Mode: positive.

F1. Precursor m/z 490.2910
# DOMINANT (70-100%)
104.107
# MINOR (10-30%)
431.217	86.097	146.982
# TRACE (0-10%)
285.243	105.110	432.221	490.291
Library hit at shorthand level: LPC 14:0 | C22H46NO7P | [M+Na]+. Retention time: 4.6 min.
Peaks: 86.097 C5H12N+ | 104.107 C5H14NO+ | 146.982 C2H5NaO4P+ | 285.243 C17H33O3+ | 431.217 C19H37NaO7P+ | 490.291 precursor

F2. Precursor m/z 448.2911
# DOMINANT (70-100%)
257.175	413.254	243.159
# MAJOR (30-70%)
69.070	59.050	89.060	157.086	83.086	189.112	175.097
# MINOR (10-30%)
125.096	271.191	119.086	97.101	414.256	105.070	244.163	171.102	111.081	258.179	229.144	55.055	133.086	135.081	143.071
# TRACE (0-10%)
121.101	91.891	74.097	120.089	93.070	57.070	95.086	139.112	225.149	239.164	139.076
C22H42NO8+; most likely C22H38O8 as [M+NH4]+. No structure assigned. Retention time: 4.6 min.
Peaks: 55.055 C4H7+ | 57.070 C4H9+ | 59.050 C3H7O+ | 69.070 C5H9+ | 83.086 C6H11+ | 89.060 C4H9O2+ | 93.070 C7H9+ | 95.086 C7H11+ | 97.101 C7H13+ | 105.070 C8H9+ | 111.081 C7H11O+ | 119.086 C9H11+ | 121.101 C9H13+ | 125.096 C8H13O+ | 133.086 C6H13O3+ | 135.081 C9H11O+ | 139.076 C8H11O2+ | 139.112 C9H15O+ | 143.071 C7H11O3+ | 157.086 C8H13O3+ | 171.102 C9H15O3+ | 175.097 C8H15O4+ | 189.112 C9H17O4+ | 225.149 C13H21O3+ | 229.144 C12H21O4+ | 239.164 C14H23O3+ | 243.159 C13H23O4+ | 257.175 C14H25O4+ | 271.191 C15H27O4+ | 413.254 C22H37O7+

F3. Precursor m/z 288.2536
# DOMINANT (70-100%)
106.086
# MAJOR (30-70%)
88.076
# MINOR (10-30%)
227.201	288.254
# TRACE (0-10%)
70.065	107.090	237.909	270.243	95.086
[M+H]+, C16H33NO3, CCCCCCCCCCCC(=O)N(CCO)CCO, Lauryl diethanolamide [level 2] Chain isomers are possible. Retention time: 4.6 min.
Peaks: 70.065 C4H8N+ | 88.076 C4H10NO+ | 95.086 C7H11+ | 106.086 C4H12NO2+ | 227.201 C14H27O2+ | 270.243 C16H32NO2+ | 288.254 precursor

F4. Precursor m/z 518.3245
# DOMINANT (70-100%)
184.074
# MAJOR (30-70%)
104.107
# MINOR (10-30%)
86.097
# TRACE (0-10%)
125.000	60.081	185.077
lysophosphatidylcholine; LPC 18:3; C26H48NO7P; [M+H]+. The chain is known only by its carbons and double bonds. Retention time: 4.7 min.
Peaks: 60.081 C3H10N+ | 86.097 C5H12N+ | 104.107 C5H14NO+ | 125.000 C2H6O4P+ | 184.074 C5H15NO4P+

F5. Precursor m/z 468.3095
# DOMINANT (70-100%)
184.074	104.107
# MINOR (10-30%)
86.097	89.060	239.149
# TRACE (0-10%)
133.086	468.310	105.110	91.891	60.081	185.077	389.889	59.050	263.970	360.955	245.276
[M+H]+ of LPC 14:0, C22H46NO7P (rule-based lipid annotation). Retention time: 4.7 min.
Peaks: 60.081 C3H10N+ | 86.097 C5H12N+ | 89.060 C4H9O2+ | 104.107 C5H14NO+ | 133.086 C6H13O3+ | 184.074 C5H15NO4P+ | 468.310 precursor

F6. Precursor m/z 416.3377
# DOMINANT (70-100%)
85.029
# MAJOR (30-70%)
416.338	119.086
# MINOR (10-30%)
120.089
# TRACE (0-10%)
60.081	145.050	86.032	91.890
Level 3: CAR 16:0;O | C23H45NO5 | [M+H]+. Retention time: 4.7 min.
Peaks: 60.081 C3H10N+ | 85.029 C4H5O2+ | 119.086 C9H11+ | 145.050 C6H9O4+ | 416.338 precursor

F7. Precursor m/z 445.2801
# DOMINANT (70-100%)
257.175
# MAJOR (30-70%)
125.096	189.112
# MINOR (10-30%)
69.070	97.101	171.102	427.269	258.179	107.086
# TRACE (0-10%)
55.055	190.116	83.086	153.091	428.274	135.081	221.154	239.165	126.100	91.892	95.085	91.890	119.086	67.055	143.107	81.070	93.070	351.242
C23H41O8+; most likely C23H40O8 as [M+H]+. No structure assigned. Retention time: 4.8 min.
Peaks: 55.055 C4H7+ | 69.070 C5H9+ | 83.086 C6H11+ | 95.085 C7H11+ | 97.101 C7H13+ | 107.086 C8H11+ | 125.096 C8H13O+ | 135.081 C9H11O+ | 153.091 C9H13O2+ | 171.102 C9H15O3+ | 189.112 C9H17O4+ | 221.154 C14H21O2+ | 239.165 C14H23O3+ | 257.175 C14H25O4+ | 427.269 C23H39O7+
Ranked candidates for C23H40O8 [M+H]+: CC(C)(COC(=O)CCCCCCCC(=O)O)COC(=O)CCCCCCCC(=O)O (in silico) (0.14) | not listed (0.86)

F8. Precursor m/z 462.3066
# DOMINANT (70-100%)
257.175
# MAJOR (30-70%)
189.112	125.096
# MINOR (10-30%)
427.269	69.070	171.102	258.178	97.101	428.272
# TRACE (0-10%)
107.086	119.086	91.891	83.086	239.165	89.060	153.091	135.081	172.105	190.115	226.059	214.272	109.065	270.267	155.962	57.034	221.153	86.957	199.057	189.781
C23H44NO8+; most likely C23H40O8 as [M+NH4]+. No structure assigned. Retention time: 4.8 min.
Peaks: 69.070 C5H9+ | 83.086 C6H11+ | 89.060 C4H9O2+ | 97.101 C7H13+ | 107.086 C8H11+ | 119.086 C9H11+ | 125.096 C8H13O+ | 135.081 C9H11O+ | 153.091 C9H13O2+ | 171.102 C9H15O3+ | 189.112 C9H17O4+ | 239.165 C14H23O3+ | 257.175 C14H25O4+ | 427.269 C23H39O7+
Ranked candidates for C23H40O8 [M+NH4]+: CC(C)(COC(=O)CCCCCCCC(=O)O)COC(=O)CCCCCCCC(=O)O (in silico) (0.15) | not listed (0.85)

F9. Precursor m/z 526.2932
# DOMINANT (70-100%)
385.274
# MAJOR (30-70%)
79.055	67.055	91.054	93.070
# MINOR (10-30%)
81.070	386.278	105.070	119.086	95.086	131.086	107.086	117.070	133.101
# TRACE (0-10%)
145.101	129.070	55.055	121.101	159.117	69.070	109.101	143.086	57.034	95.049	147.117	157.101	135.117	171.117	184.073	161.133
Fragments are those of a lysophosphatidylethanolamine. Mass fits LPE 22:6, C27H44NO7P, as [M+H]+. Retention time: 4.8 min.
Peaks: 55.055 C4H7+ | 57.034 C3H5O+ | 67.055 C5H7+ | 69.070 C5H9+ | 79.055 C6H7+ | 81.070 C6H9+ | 91.054 C7H7+ | 93.070 C7H9+ | 95.049 C6H7O+ | 95.086 C7H11+ | 105.070 C8H9+ | 107.086 C8H11+ | 109.101 C8H13+ | 117.070 C9H9+ | 119.086 C9H11+ | 121.101 C9H13+ | 129.070 C10H9+ | 131.086 C10H11+ | 133.101 C10H13+ | 135.117 C10H15+ | 143.086 C11H11+ | 145.101 C11H13+ | 147.117 C11H15+ | 157.101 C12H13+ | 159.117 C12H15+ | 171.117 C13H15+ | 385.274 C25H37O3+

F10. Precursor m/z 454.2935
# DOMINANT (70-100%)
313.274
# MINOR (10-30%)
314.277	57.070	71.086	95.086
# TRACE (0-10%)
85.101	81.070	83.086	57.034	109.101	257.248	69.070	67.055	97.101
lysophosphatidylethanolamine; LPE 16:0; C21H44NO7P; [M+H]+. Retention time: 5.0 min.
Peaks: 57.034 C3H5O+ | 57.070 C4H9+ | 71.086 C5H11+ | 81.070 C6H9+ | 83.086 C6H11+ | 85.101 C6H13+ | 95.086 C7H11+ | 109.101 C8H13+ | 257.248 C16H33O2+ | 313.274 C19H37O3+

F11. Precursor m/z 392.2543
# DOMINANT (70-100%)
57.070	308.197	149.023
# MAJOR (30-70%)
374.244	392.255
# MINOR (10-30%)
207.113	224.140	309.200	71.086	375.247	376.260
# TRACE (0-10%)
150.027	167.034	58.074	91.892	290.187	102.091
Ion formula probably C21H34N3O4+. Retention time: 5.0 min.
Peaks: 57.070 C4H9+ | 71.086 C5H11+ | 149.023 C8H5O3+ | 167.034 C8H7O4+ | 207.113 C11H15N2O2+ | 224.140 C11H18N3O2+ | 308.197 C16H26N3O3+ | 374.244 C21H32N3O3+ | 392.255 precursor

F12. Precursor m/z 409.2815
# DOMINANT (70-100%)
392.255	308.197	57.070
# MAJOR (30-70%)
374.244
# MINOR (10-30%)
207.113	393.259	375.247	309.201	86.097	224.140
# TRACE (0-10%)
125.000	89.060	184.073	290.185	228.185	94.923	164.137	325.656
Ion formula probably C21H37N4O4+. Retention time: 5.0 min.
Peaks: 57.070 C4H9+ | 86.097 C5H12N+ | 207.113 C11H15N2O2+ | 224.140 C11H18N3O2+ | 308.197 C16H26N3O3+ | 374.244 C21H32N3O3+ | 392.255 C21H34N3O4+

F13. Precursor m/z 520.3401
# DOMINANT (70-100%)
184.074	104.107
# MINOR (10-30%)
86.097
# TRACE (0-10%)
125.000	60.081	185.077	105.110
LPC 18:2, C26H50NO7P, [M+H]+; lysophosphatidylcholine by its class-specific fragments. Retention time: 5.0 min.
Peaks: 60.081 C3H10N+ | 86.097 C5H12N+ | 104.107 C5H14NO+ | 125.000 C2H6O4P+ | 184.074 C5H15NO4P+

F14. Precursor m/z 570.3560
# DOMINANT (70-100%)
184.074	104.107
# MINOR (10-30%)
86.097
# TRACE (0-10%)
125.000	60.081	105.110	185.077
Fragments are those of a lysophosphatidylcholine. Mass fits LPC 22:5, C30H52NO7P, as [M+H]+. Retention time: 5.0 min.
Peaks: 60.081 C3H10N+ | 86.097 C5H12N+ | 104.107 C5H14NO+ | 125.000 C2H6O4P+ | 184.074 C5H15NO4P+

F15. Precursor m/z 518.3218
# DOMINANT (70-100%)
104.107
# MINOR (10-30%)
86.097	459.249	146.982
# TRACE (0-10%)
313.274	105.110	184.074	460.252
[M+Na]+ of LPC 16:0, C24H50NO7P; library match, given at the level the spectrum supports. Retention time: 5.1 min.
Peaks: 86.097 C5H12N+ | 104.107 C5H14NO+ | 146.982 C2H5NaO4P+ | 313.274 C19H37O3+ | 459.249 C21H41NaO7P+

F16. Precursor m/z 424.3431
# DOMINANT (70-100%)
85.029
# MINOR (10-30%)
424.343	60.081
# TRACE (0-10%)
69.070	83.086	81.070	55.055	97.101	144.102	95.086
Composition C25H46NO4+; not identified further. Retention time: 5.1 min.
Peaks: 60.081 C3H10N+ | 69.070 C5H9+ | 83.086 C6H11+ | 85.029 C4H5O2+ | 424.343 precursor

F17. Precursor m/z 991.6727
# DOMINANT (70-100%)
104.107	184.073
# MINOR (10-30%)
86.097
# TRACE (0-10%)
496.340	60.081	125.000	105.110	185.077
Composition C48H101N2O14P2+; not identified further. Retention time: 5.1 min.
Peaks: 60.081 C3H10N+ | 86.097 C5H12N+ | 104.107 C5H14NO+ | 125.000 C2H6O4P+ | 184.073 C5H15NO4P+ | 496.340 C24H51NO7P+

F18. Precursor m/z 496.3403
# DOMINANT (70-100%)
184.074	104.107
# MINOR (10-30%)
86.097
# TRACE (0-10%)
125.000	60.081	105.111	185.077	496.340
lysophosphatidylcholine; LPC 16:0; C24H50NO7P; [M+H]+. Retention time: 5.2 min.
Peaks: 60.081 C3H10N+ | 86.097 C5H12N+ | 104.107 C5H14NO+ | 125.000 C2H6O4P+ | 184.074 C5H15NO4P+ | 496.340 precursor

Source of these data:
Organism or sample type: Mus musculus
Acquired on: Q Exactive
Preparation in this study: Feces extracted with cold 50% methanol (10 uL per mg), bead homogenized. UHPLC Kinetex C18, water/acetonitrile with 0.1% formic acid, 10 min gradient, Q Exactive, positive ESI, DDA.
Method: C18 positive mode DDA Q Exactive
Material: serum
Project: Maternal Infant Mouse Antibiotics
Tags: antibiotics, milk
